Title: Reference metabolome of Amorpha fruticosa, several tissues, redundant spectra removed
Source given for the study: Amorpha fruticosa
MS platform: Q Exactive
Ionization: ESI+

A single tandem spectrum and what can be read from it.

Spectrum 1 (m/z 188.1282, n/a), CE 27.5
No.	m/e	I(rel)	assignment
1	56.0504	4	C3H6N+
2	58.0660	2
3	67.0550	2
4	69.9499	1
5	72.0815	1
6	74.0608	1
7	83.0498	5	C5H7O+
8	84.0815	5	C5H10N+
9	97.0653	2
10	98.0969	2
11	101.0603	1
12	102.0554	50	C4H8NO2+ (loss of C5H10O)
13	111.0445	8	C6H7O2+ (loss of C3H11NO)
14	116.1074	8	C6H14NO+ (loss of C3H4O2)
15	125.0598	2
16	128.1071	4	C7H14NO+ (loss of C2H4O2)
17	142.1228	2	C8H16NO+ (loss of CH2O2)
18	143.0704	7	C7H11O3+ (loss of C2H7N)
19	188.1282	100	C9H18NO3+ (precursor)
Which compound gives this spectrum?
The ion is C9H18NO3+. (p = 0.99)
